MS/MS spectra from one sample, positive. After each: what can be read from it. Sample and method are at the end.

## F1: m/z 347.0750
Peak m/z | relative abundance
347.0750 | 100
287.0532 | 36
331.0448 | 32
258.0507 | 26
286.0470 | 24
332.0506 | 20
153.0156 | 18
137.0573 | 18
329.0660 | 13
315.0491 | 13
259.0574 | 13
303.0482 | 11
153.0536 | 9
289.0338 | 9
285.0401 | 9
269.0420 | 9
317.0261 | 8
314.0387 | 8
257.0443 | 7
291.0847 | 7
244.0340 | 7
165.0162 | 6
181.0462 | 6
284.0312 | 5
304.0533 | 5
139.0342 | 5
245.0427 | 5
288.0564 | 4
Level 3: C17H14O8 | [M+H]+ | Syringetin or isomer | COc1cc(-c2oc3cc(O)cc(O)c3c(=O)c2O)cc(OC)c1O. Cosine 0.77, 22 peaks. RT = 4.1 min.
Peaks:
  137.0573 = C8H9O2+
  153.0156 = C7H5O4+
  153.0536 = C8H9O3+
  165.0162 = C8H5O4+
  181.0462 = C9H9O4+
  259.0574 = C14H11O5+ (loss of C3H4O3)
  269.0420 = C15H9O5+ (loss of C2H6O3)
  287.0532 = C15H11O6+ (loss of C2H4O2)
  291.0847 = C15H15O6+ (loss of C2O2)
  303.0482 = C15H11O7+ (loss of C2H4O)
  315.0491 = C16H11O7+ (loss of CH4O)
  331.0448 = C16H11O8+ (loss of CH4)
  347.0750 = C17H15O8+ precursor

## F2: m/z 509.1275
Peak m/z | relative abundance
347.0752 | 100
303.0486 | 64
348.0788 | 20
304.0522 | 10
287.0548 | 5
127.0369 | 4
Level 3: C23H24O13 | [M+H]+ | Syringetin-3-O-glucoside or isomer | COc1cc(-c2oc3cc(O)cc(O)c3c(=O)c2OC2OC(CO)C(O)C(O)C2O)cc(OC)c1O. RT = 4.1 min.
Peaks:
  127.0369 = C6H7O3+
  287.0548 = C15H11O6+
  303.0486 = C15H11O7+
  347.0752 = C17H15O8+

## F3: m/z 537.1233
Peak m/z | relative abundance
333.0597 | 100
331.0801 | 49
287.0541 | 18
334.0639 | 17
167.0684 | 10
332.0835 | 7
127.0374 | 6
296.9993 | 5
C24H25O14+; most likely C24H24O14 as [M+H]+. No structure assigned. Class: Flavonoids. Estimated probability 0.99. RT = 4.2 min.
Candidates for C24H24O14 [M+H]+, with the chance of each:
  Laricitrin 3-(6''-acetylglucoside), COc1cc(-c2oc3cc(O)cc(O)c3c(=O)c2OC2OC(COC(C)=O)C(O)C(O)C2O)cc(O)c1O (0.08)
  Haploside A, COc1cc(-c2oc3c(O)c(OC4OC(COC(C)=O)C(O)C(O)C4O)cc(O)c3c(=O)c2O)ccc1O (0.05)
  not listed (0.87)
Peaks:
  127.0374 = C6H7O3+
  167.0684 = C9H11O3+
  287.0541 = C15H11O6+

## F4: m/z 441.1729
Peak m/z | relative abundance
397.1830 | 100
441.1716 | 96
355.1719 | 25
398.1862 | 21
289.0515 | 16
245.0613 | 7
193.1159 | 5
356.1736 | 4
C19H30NaO10+; most likely C19H30O10 as [M+Na]+. No structure assigned. Estimated probability 0.92. RT = 4.3 min.
Peaks:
  193.1159 = C10H18NaO2+
  397.1830 = C18H30NaO8+ (loss of CO2)
  441.1716 = C19H30NaO10+ precursor

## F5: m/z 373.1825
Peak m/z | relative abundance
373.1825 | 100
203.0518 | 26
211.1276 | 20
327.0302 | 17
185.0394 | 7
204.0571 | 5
C16H30NaO8+; most likely C16H30O8 as [M+Na]+. No structure assigned. Class: Fatty Acyls. Estimated probability 0.95. RT = 4.7 min.
Peaks:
  185.0394 = C6H10NaO5+
  211.1276 = C10H20NaO3+
  373.1825 = C16H30NaO8+ precursor

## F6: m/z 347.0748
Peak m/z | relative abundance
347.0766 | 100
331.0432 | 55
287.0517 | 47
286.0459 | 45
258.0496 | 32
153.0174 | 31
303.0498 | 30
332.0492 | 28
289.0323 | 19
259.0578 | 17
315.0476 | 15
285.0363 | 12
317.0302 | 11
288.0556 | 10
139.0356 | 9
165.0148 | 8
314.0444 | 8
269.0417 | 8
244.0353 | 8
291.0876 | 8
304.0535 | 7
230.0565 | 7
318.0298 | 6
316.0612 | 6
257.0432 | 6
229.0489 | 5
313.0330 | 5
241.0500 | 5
[M+H]+ of C17H14O8. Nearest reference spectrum Syringetin, COc1cc(-c2oc3cc(O)cc(O)c3c(=O)c2O)cc(OC)c1O; the fit is partial, so an isomer is as likely. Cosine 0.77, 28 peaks. RT = 5.0 min.
Peaks:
  153.0174 = C7H5O4+
  165.0148 = C8H5O4+
  229.0489 = C13H9O4+
  257.0432 = C14H9O5+ (loss of C3H6O3)
  259.0578 = C14H11O5+ (loss of C3H4O3)
  269.0417 = C15H9O5+ (loss of C2H6O3)
  285.0363 = C15H9O6+ (loss of C2H6O2)
  287.0517 = C15H11O6+ (loss of C2H4O2)
  289.0323 = C14H9O7+ (loss of C3H6O)
  303.0498 = C15H11O7+ (loss of C2H4O)
  315.0476 = C16H11O7+ (loss of CH4O)
  331.0432 = C16H11O8+ (loss of CH4)
  347.0766 = C17H15O8+ precursor

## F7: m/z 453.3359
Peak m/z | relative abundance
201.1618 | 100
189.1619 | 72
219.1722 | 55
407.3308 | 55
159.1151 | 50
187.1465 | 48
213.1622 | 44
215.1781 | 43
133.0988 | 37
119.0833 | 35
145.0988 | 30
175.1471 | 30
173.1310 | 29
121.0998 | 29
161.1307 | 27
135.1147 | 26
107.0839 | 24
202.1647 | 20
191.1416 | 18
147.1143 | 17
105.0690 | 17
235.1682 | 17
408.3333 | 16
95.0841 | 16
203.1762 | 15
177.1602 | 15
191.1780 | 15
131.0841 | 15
Composition C30H45O3+; not identified further. Estimated probability 1.00. RT = 6.1 min.
Peaks:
  95.0841 = C7H11+
  105.0690 = C8H9+
  107.0839 = C8H11+
  119.0833 = C9H11+
  121.0998 = C9H13+
  131.0841 = C10H11+
  133.0988 = C10H13+
  135.1147 = C10H15+
  145.0988 = C11H13+
  147.1143 = C11H15+
  159.1151 = C12H15+
  161.1307 = C12H17+
  173.1310 = C13H17+
  175.1471 = C13H19+
  177.1602 = C13H21+
  187.1465 = C14H19+
  189.1619 = C14H21+
  191.1416 = C13H19O+
  191.1780 = C14H23+
  201.1618 = C15H21+
  203.1762 = C15H23+
  213.1622 = C16H21+
  215.1781 = C16H23+
  219.1722 = C15H23O+
  235.1682 = C15H23O2+
  407.3308 = C29H43O+ (loss of CH2O2)

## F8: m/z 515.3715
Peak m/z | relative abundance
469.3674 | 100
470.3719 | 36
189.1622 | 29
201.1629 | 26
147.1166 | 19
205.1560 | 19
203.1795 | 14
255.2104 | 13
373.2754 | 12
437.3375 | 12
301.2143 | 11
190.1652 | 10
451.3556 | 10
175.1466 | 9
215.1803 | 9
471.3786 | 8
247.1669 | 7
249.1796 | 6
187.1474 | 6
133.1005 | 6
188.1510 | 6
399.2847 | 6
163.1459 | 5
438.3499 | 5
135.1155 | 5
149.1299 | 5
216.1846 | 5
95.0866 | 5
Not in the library, but it fragments like Hederagenin (CC1(C)CCC2(C(=O)O)CCC3(C)C(=CCC4C5(C)CCC(O)C(C)(CO)C5CCC43C)C2C1) offset by +42.0106 = +C2H2O. 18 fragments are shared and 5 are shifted. That gives C32H50O5 ([M+H]+). The link is tentative. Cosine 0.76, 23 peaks. RT = 8.7 min.
Peaks:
  133.1005 = C10H13+
  135.1155 = C10H15+
  147.1166 = C11H15+
  149.1299 = C11H17+
  163.1459 = C12H19+
  175.1466 = C13H19+
  187.1474 = C14H19+
  189.1622 = C14H21+
  201.1629 = C15H21+
  203.1795 = C15H23+
  205.1560 = C14H21O+
  247.1669 = C16H23O2+
  255.2104 = C19H27+
  301.2143 = C20H29O2+
  399.2847 = C26H39O3+
  451.3556 = C31H47O2+ (loss of CH2O2 + H2O)
  469.3674 = C31H49O3+ (loss of CH2O2)

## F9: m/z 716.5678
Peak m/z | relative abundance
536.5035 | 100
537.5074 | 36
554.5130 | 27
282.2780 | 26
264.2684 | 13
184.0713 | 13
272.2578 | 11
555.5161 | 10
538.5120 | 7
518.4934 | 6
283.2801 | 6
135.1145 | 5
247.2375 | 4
Composition C40H78NO9+; not identified further. Estimated probability 0.99. RT = 10.1 min.
Peaks:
  135.1145 = C10H15+
  247.2375 = C18H31+
  264.2684 = C18H34N+
  272.2578 = C16H34NO2+
  282.2780 = C18H36NO+
  518.4934 = C34H64NO2+
  536.5035 = C34H66NO3+
  554.5130 = C34H68NO4+

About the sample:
Source given for the study: food metagenome
Instrument: maXis
Study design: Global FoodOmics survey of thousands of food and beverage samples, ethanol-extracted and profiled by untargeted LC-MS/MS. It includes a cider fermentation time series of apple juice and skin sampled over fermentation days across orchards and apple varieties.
Sample metadata: method: C18 reverse phase, positive ESI, maXis Impact HD; extract: ethanol-water; material: food
Dataset: GFOP - Food - Plate1-26;28
